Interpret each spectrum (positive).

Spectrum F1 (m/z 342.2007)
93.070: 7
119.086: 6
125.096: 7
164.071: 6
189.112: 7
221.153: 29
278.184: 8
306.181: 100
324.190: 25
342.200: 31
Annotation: Fragment formulas: 306.181 C16H24N3O3+, 221.153 C14H21O2+. Ion C16H28N3O5+, likely [M+H]+ of C16H27N3O5; structure open. Estimated probability 0.72. Retention time: 211 s.

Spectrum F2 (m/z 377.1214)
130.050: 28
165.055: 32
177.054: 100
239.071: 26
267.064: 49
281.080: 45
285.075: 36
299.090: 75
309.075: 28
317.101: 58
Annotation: Ion C19H21O8+; neutral C19H20O8, RDBE 10; structure open. Retention time: 211 s.

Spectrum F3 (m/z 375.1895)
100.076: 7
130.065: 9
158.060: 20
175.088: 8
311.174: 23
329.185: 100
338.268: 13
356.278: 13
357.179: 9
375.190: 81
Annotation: Main product ions: 357.179 C20H25N2O4+, 329.185 C19H25N2O3+, 311.174 C19H23N2O2+, 158.060 C10H8NO+, 130.065 C9H8N+, 100.076 C5H10NO+. Ion C20H27N2O5+, likely [M+H]+ of C20H26N2O5; structure open. Estimated probability 0.95. Retention time: 216 s.

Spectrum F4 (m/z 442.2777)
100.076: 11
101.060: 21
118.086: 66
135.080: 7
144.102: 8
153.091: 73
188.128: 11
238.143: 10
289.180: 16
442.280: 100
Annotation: Fragments: 153.091 C9H13O2+, 118.086 C5H12NO2+, 101.060 C5H9O2+. Ion formula probably C23H40NO7+. Estimated probability 0.83. Retention time: 217 s.

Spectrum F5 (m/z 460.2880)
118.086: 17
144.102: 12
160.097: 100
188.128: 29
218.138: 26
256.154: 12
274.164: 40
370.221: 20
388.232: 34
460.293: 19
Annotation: Fragments: 388.232 C19H34NO7+, 274.164 C13H24NO5+, 188.128 C9H18NO3+, 160.097 C7H14NO3+. Ion formula probably C23H42NO8+. Estimated probability 0.83. Retention time: 217 s.

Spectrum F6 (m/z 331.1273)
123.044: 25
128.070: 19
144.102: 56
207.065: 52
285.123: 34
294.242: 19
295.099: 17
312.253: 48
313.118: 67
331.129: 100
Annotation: Fragment formulas: 313.118 C17H17N2O4+, 285.123 C16H17N2O3+, 207.065 C11H11O4+, 144.102 C7H14NO2+. Ion formula probably C17H19N2O5+. Estimated probability 0.63. Retention time: 219 s.

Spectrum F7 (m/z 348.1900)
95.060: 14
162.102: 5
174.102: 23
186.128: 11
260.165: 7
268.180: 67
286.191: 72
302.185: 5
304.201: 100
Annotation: Ion formula probably C18H26N3O4+. This ion alone may not settle the call. Estimated probability 0.60. Retention time: 220 s.

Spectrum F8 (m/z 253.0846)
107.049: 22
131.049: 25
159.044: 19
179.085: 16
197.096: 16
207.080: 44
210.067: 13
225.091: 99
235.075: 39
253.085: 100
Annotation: Fragment formulas: 235.075 C16H11O2+, 225.091 C15H13O2+, 207.080 C15H11O+, 131.049 C9H7O+. The ion is C16H13O3+. Estimated probability 1.00. Retention time: 226 s.

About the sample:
Species: Capra hircus
MS platform: Q Exactive
Study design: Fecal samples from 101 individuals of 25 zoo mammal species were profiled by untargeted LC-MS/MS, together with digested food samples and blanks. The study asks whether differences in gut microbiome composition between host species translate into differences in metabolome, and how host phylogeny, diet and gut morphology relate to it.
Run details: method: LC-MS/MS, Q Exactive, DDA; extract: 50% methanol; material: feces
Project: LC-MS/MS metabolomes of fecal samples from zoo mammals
